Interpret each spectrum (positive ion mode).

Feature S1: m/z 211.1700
211.1703  100% <C13H23O2+ (precursor)>
91.0542  51% <C7H7+>
175.1481  28% <C13H19+>
193.1590  16% <C13H21O+>
109.1011  12% <C8H13+>
95.0855  11% <C7H11+>
105.0698  7% <C8H9+>
97.0648  6% <C6H9O+>
133.1010  5% <C10H13+>
147.1162  5% <C11H15+>
97.1011  4% <C7H13+>
119.0853  4%
151.1117  4% <C10H15O+>
111.0805  3% <C7H11O+>
Call: Likely formula C13H22O2 ([M+H]+, ion C13H23O2+). (p = 0.75). It comes off at 28.9 min.

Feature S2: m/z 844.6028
184.0729  100% <C5H15NO4P+>
241.2159  64% <C15H29O2+>
241.1430  25% <C13H21O4+>
111.0440  25% <C6H7O2+>
187.0959  24% <C9H15O4+>
183.1022  18% <C10H15O3+>
95.0853  11% <C7H11+>
129.0543  11% <C6H9O3+>
659.5929  11% <C43H79O4+>
109.1013  10% <C8H13+>
169.0859  8% <C9H13O3+>
255.1583  7% <C14H23O4+>
185.0762  7%
124.9996  6% <C2H6O4P+>
Call: Likely formula C46H86NO10P ([M+H]+, ion C46H87NO10P+). Likely class: Glycerophospholipids. (p = 0.92). It comes off at 31.1 min.

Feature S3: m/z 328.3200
328.3215  100% <C20H42NO2+ (precursor)>
267.2676  49% <C18H35O+>
310.3097  31% <C20H40NO+>
105.0333  9%
268.3004  8% <C18H38N+>
310.3403  5%
91.0542  5% <C7H7+>
106.0370  4%
206.1052  4%
298.3105  4% <C19H40NO+>
208.1199  4%
282.3165  3% <C19H40N+>
105.0696  2% <C8H9+>
Call: Likely formula C20H41NO2 ([M+H]+, ion C20H42NO2+). (p = 0.81). It comes off at 28.1 min.
Structure candidates for C20H41NO2 [M+H]+, most likely first: NAE 18:0, CCCCCCCCCCCCCCCCCC(=O)NCCO: 26%; not listed: 74%

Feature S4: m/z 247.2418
247.2417  100% <C18H31+ (precursor)>
135.1167  14% <C10H15+>
149.1324  13% <C11H17+>
121.1011  12% <C9H13+>
163.1479  11% <C12H19+>
177.1635  8% <C13H21+>
191.1792  6% <C14H23+>
95.0855  5% <C7H11+>
107.0855  5% <C8H11+>
109.1011  5% <C8H13+>
123.1167  3% <C9H15+>
93.0698  3% <C7H9+>
165.1635  2% <C12H21+>
205.1948  2% <C15H25+>
Call: Composition C18H31+; not identified further. (p = 1.00). It comes off at 28.5 min.

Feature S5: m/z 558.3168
164.0081  100% <C2H8NNaO4P+>
120.9660  97%
395.3153  95%
515.2737  55% <C24H45NaO8P+>
417.2971  43% <C24H42NaO4+>
469.2681  43%
558.3167  7% <C26H50NNaO8P+ (precursor)>
222.9974  6% <C4H9NaO7P+>
145.9976  5% <C2H6NNaO3P+>
362.1276  3%
363.1309  3%
176.9922  2%
Call: Lipid PE 21:1 (C26H50NO8P, [M+Na]+); chains and positions are not fixed. (p = 0.95). It comes off at 26.9 min.

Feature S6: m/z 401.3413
383.3302  100% <C27H43O+>
401.3406  97% <C27H45O2+ (precursor)>
311.2942  16% <C20H39O2+>
175.1114  10% <C12H15O+>
365.3199  9% <C27H41+>
95.0855  8% <C7H11+>
312.2973  6%
193.1221  4% <C12H17O2+>
177.1271  4% <C12H17O+>
207.2106  4%
109.1011  3%
157.1009  3%
315.2683  3%
355.3362  2%
Call: Composition C27H45O2+; not identified further. Likely class: Steroids and steroid derivatives. (p = 1.00). It comes off at 31.1 min.

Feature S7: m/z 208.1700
208.1692  100% <C13H22NO+ (precursor)>
191.1428  32% <C13H19O+>
173.1321  28% <C13H17+>
163.1475  7% <C12H19+>
149.1321  6% <C11H17+>
107.0855  6% <C8H11+>
95.0855  3% <C7H11+>
93.0700  3% <C7H9+>
180.1743  3% <C12H22N+>
91.0541  3% <C7H7+>
131.0850  3% <C10H11+>
130.0729  2%
92.0574  2%
147.1165  2% <C11H15+>
Call: Composition C13H22NO+; not identified further. (p = 0.99). It comes off at 30.9 min.

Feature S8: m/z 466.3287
294.3152  100% <C20H40N+>
312.3258  40% <C20H42NO+>
466.3289  21% <C23H49NO6P+ (precursor)>
448.3180  20% <C23H47NO5P+>
392.2919  12% <C20H43NO4P+>
155.0101  3%
Call: Likely formula C23H48NO6P ([M+H]+, ion C23H49NO6P+). Likely class: Glycerophospholipids. (p = 0.98). It comes off at 29.6 min.

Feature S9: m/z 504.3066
461.2631  100% <C21H43NaO7P+>
443.2528  13% <C21H41NaO6P+>
341.3045  10% <C21H41O3+>
504.3036  6% <C23H48NNaO7P+ (precursor)>
120.9660  4%
309.1723  3%
195.0027  3% <C3H9NaO6P+>
164.0080  2% <C2H8NNaO4P+>
145.9977  2% <C2H6NNaO3P+>
117.0698  2%
Call: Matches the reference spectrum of LPE 18:0: C23H48NO7P, ion [M+Na]+. Class: lysophosphatidylethanolamine. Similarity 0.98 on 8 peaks. It comes off at 26.2 min.

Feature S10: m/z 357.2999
121.1010  100% <C9H13+>
135.1165  95% <C10H15+>
247.2415  73% <C18H31+>
95.0854  69% <C7H11+>
109.1010  54% <C8H13+>
149.1322  48% <C11H17+>
97.1011  47% <C7H13+>
265.2520  45% <C18H33O+>
339.2880  36% <C21H39O3+>
107.0854  33% <C8H11+>
123.1166  27% <C9H15+>
163.1477  26% <C12H19+>
105.0334  22%
111.1166  21% <C8H15+>
Call: Tentative: MG 18:1 (C21H40O4, [M+H]+). Class: monoacylglycerol. It comes off at 27.8 min.

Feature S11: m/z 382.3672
354.3725  100% <C23H48NO+>
382.3671  42% <C24H48NO2+ (precursor)>
340.3567  13% <C22H46NO+>
109.1010  3%
95.0855  2%
97.1011  2%
Call: Composition C24H48NO2+; not identified further. (p = 0.99). It comes off at 29.9 min.

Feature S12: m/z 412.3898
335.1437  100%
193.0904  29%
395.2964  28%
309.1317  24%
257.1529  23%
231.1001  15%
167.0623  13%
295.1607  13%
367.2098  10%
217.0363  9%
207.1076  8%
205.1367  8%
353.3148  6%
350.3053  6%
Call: Unknown. It comes off at 26.1 min.

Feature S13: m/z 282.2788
282.2787  100% <C18H36NO+ (precursor)>
247.2417  7% <C18H31+>
252.2680  7% <C17H34N+>
265.2520  7% <C18H33O+>
264.2681  7% <C18H34N+>
97.1011  6% <C7H13+>
135.1166  5% <C10H15+>
114.0912  4% <C6H12NO+>
95.0855  4% <C7H11+>
109.1011  4% <C8H13+>
121.1010  4% <C9H13+>
111.1167  3% <C8H15+>
149.1323  3% <C11H17+>
128.1068  3% <C7H14NO+>
Call: Composition C18H36NO+; not identified further. (p = 1.00). It comes off at 29.0 min.

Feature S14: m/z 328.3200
310.3100  100% <C20H40NO+>
268.2993  81% <C18H38N+>
328.3210  64% <C20H42NO2+ (precursor)>
267.2678  15% <C18H35O+>
117.0696  12%
91.0541  9% <C7H7+>
300.3158  7%
105.0333  5%
105.0697  5% <C8H9+>
129.0701  4%
97.1010  4%
286.3106  4%
207.1162  3%
111.1169  3%
Call: Likely formula C20H41NO2 ([M+H]+, ion C20H42NO2+). (p = 0.84). It comes off at 29.6 min.
Structure candidates for C20H41NO2 [M+H]+, most likely first: N-[(2S,3R)-3-hydroxyoctadecan-2-yl]acetamide, CCCCCCCCCCCCCCCC(O)C(C)NC(C)=O: 10%; N-(18-hydroxyoctadecyl)acetamide, CC(=O)NCCCCCCCCCCCCCCCCCCO: 7%; NAE 18:0, CCCCCCCCCCCCCCCCCC(=O)NCCO: 4%; not listed: 79%

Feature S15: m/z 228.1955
175.1479  100% <C13H19+>
210.1848  76% <C13H24NO+>
228.1953  71% <C13H26NO2+ (precursor)>
193.1584  59% <C13H21O+>
95.0855  55% <C7H11+>
109.1011  54% <C8H13+>
211.1690  28% <C13H23O2+>
97.1011  20% <C7H13+>
133.1010  18% <C10H13+>
151.1479  16% <C11H19+>
119.0853  13% <C9H11+>
137.0959  12%
147.1167  11% <C11H15+>
111.0804  8% <C7H11O+>
Call: Composition C13H26NO2+; not identified further. Likely class: Fatty Acyls. (p = 1.00). It comes off at 30.5 min.

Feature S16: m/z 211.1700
211.1694  100% <C13H23O2+ (precursor)>
91.0542  39% <C7H7+>
175.1479  30% <C13H19+>
193.1588  20% <C13H21O+>
109.1011  12% <C8H13+>
95.0854  10% <C7H11+>
97.0646  8% <C6H9O+>
105.0697  7% <C8H9+>
147.1166  5% <C11H15+>
133.1009  5% <C10H13+>
151.1119  4% <C10H15O+>
133.0285  4%
119.0856  3%
111.0802  3% <C7H11O+>
Call: Likely formula C13H22O2 ([M+H]+, ion C13H23O2+). (p = 0.75). It comes off at 30.9 min.

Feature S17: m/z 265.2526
265.2520  100% <C18H33O+ (precursor)>
247.2416  21% <C18H31+>
135.1166  10% <C10H15+>
95.0854  10% <C7H11+>
97.1011  9% <C7H13+>
109.1011  8% <C8H13+>
121.1011  8% <C9H13+>
149.1323  7% <C11H17+>
111.1168  5% <C8H15+>
123.1165  5% <C9H15+>
163.1478  4% <C12H19+>
151.1479  3% <C11H19+>
111.0804  3% <C7H11O+>
137.1321  3% <C10H17+>
Call: Composition C18H33O+; not identified further. Likely class: Fatty Acyls. (p = 1.00). It comes off at 28.0 min.

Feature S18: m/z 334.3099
334.3097  100% <C22H40NO+ (precursor)>
141.1271  56% <C9H17O+>
127.1115  48% <C8H15O+>
180.1742  36% <C12H22N+>
109.1010  31% <C8H13+>
95.0854  28% <C7H11+>
316.3001  27% <C22H38N+>
123.1166  26% <C9H15+>
169.1583  26% <C11H21O+>
155.1427  25% <C10H19O+>
218.1895  9% <C15H24N+>
226.1798  9%
137.1321  8% <C10H17+>
204.1740  8% <C14H22N+>
Call: Composition C22H40NO+; not identified further. (p = 0.98). It comes off at 27.5 min.

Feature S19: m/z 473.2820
417.2183  100% <C24H34O4P+>
361.1558  57% <C20H26O4P+>
473.2812  12% <C28H42O4P+ (precursor)>
305.0933  9% <C16H18O4P+>
363.1715  4%
319.1091  3%
375.1716  3%
Call: Likely formula C28H41O4P ([M+H]+, ion C28H42O4P+). Likely class: Organic phosphoric acids and derivatives. (p = 0.92). It comes off at 31.5 min.
Structure candidates for C28H41O4P [M+H]+, most likely first: CC(C)(C)c1cc2c(c(C(C)(C)C)c1)OP(=O)(O)Oc1c-2cc(C(C)(C)C)cc1C(C)(C)C: 49%; CCCc1cc2c(c(C(C)(C)C)c1)OP(=O)(O)Oc1c(cc(CCC)cc1C(C)(C)C)CC2: 3%; not listed: 48%

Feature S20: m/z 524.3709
184.0730  100% <C5H15NO4P+>
104.1069  55% <C5H14NO+>
524.3697  26% <C26H55NO7P+ (precursor)>
506.3596  10% <C26H53NO6P+>
341.3044  3%
258.1100  3%
Call: Fragments are those of a lysophosphatidylcholine. Mass fits LPC 18:0, C26H54NO7P, as [M+H]+. It comes off at 26.9 min.

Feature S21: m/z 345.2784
201.1270  100% <C14H17O+>
345.2783  90% <C23H37O2+ (precursor)>
173.0958  24% <C12H13O+>
219.1374  7% <C14H19O2+>
177.0908  4% <C11H13O2+>
149.0594  3%
215.1427  2%
Call: Composition C23H37O2+; not identified further. (p = 0.97). It comes off at 31.2 min.

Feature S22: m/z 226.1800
226.1795  100% <C13H24NO2+ (precursor)>
173.1322  33% <C13H17+>
209.1532  23% <C13H21O2+>
208.1693  17% <C13H22NO+>
163.1478  15% <C12H19+>
191.1428  12% <C13H19O+>
95.0855  10% <C7H11+>
167.1540  9%
180.1743  9% <C12H22N+>
107.0855  9% <C8H11+>
131.0853  6% <C10H11+>
149.1323  5% <C11H17+>
181.1584  5% <C12H21O+>
198.1849  5% <C12H24NO+>
Call: Composition C13H24NO2+; not identified further. (p = 1.00). It comes off at 28.7 min.

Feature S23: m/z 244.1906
163.1478  100% <C12H19+>
181.1584  70% <C12H21O+>
97.1011  49% <C7H13+>
121.1011  28% <C9H13+>
107.0855  21% <C8H11+>
95.0855  17% <C7H11+>
111.0803  12% <C7H11O+>
111.1167  11% <C8H15+>
227.1639  10% <C13H23O3+>
125.0959  9% <C8H13O+>
198.1849  9% <C12H24NO+>
97.0647  8% <C6H9O+>
93.0699  7% <C7H9+>
109.1011  6% <C8H13+>
Call: Composition C13H26NO3+; not identified further. (p = 1.00). It comes off at 30.6 min.

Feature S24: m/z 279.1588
149.0230  100% <C8H5O3+>
Call: Likely formula C16H22O4 ([M+H]+, ion C16H23O4+). Likely class: Benzene and substituted derivatives. (p = 0.92). It comes off at 29.3 min.
Structure candidates for C16H22O4 [M+H]+, most likely first: Diisobutyl phthalate, CC(C)COC(=O)c1ccccc1C(=O)OCC(C)C: 30%; Octyl hydrogen phthalate, CCCCCCCCOC(=O)c1ccccc1C(=O)O: 4%; Dibutyl phthalate, CCCCOC(=O)c1ccccc1C(=O)OCCCC: 4%; not listed: 62%

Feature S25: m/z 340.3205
298.3102  100% <C19H40NO+>
340.3220  34% <C21H42NO2+ (precursor)>
Call: Composition C21H42NO2+; not identified further. (p = 1.00). It comes off at 30.2 min.

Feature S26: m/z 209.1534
209.1533  100% <C13H21O2+ (precursor)>
95.0855  39% <C7H11+>
173.1322  30% <C13H17+>
191.1428  23% <C13H19O+>
149.1323  21% <C11H17+>
107.0855  19% <C8H11+>
163.1479  13% <C12H19+>
109.1011  13% <C8H13+>
93.0699  10% <C7H9+>
131.0853  9% <C10H11+>
147.1167  9% <C11H15+>
100.1120  8%
121.1011  7% <C9H13+>
131.0490  7%
Call: Composition C13H21O2+; not identified further. (p = 1.00). It comes off at 30.7 min.

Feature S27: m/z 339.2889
339.2893  100% <C21H39O3+ (precursor)>
265.2521  19% <C18H33O+>
95.0855  17% <C7H11+>
109.1011  13% <C8H13+>
97.1011  13% <C7H13+>
121.1011  12% <C9H13+>
135.1166  12% <C10H15+>
219.1165  11%
247.2416  9% <C18H31+>
149.1323  8% <C11H17+>
123.1166  7% <C9H15+>
111.1167  6% <C8H15+>
105.0333  6% <C7H5O+>
163.1477  5% <C12H19+>
Call: Composition C21H39O3+; not identified further. (p = 1.00). It comes off at 27.8 min.

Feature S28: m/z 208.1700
208.1693  100% <C13H22NO+ (precursor)>
191.1428  34% <C13H19O+>
173.1322  23% <C13H17+>
149.1322  6% <C11H17+>
163.1479  6% <C12H19+>
107.0854  5% <C8H11+>
180.1749  4% <C12H22N+>
91.0543  4% <C7H7+>
130.0730  4%
95.0853  3% <C7H11+>
92.0577  3%
147.1166  2% <C11H15+>
93.0699  2% <C7H9+>
131.0853  2% <C10H11+>
Call: Composition C13H22NO+; not identified further. (p = 0.99). It comes off at 28.9 min.

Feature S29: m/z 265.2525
265.2518  100% <C18H33O+ (precursor)>
247.2417  32% <C18H31+>
95.0855  15% <C7H11+>
97.1011  15% <C7H13+>
135.1167  13% <C10H15+>
109.1011  13% <C8H13+>
149.1323  10% <C11H17+>
111.1168  10% <C8H15+>
121.1011  10% <C9H13+>
123.1167  9% <C9H15+>
163.1478  7% <C12H19+>
177.1635  5% <C13H21+>
137.1322  4% <C10H17+>
107.0855  4% <C8H11+>
Call: Composition C18H33O+; not identified further. Likely class: Fatty Acyls. (p = 1.00). It comes off at 30.5 min.

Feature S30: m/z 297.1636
91.0542  100% <C7H7+>
205.1009  48% <C16H13+>
193.1009  47% <C15H13+>
219.1165  37% <C17H15+>
181.1009  24% <C14H13+>
129.0697  14% <C10H9+>
297.1640  14% <C23H21+ (precursor)>
167.0853  11% <C13H11+>
279.2676  8%
105.0698  5% <C8H9+>
97.1010  5% <C7H13+>
95.0854  4%
117.0699  3%
111.1168  3%
Call: Composition C23H21+; not identified further. (p = 0.94). It comes off at 29.0 min.

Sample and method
Organism: Homo sapiens
Acquired on: LTQ Orbitrap Velos
Sample: method: lipidomics, positive mode, LC-MS/MS, LTQ Orbitrap Velos; material: primary human airway epithelial cells; extract: MPLEx chloroform/methanol, lipid phase; treatment: icMERS-CoV infection; time: 0 h
Title: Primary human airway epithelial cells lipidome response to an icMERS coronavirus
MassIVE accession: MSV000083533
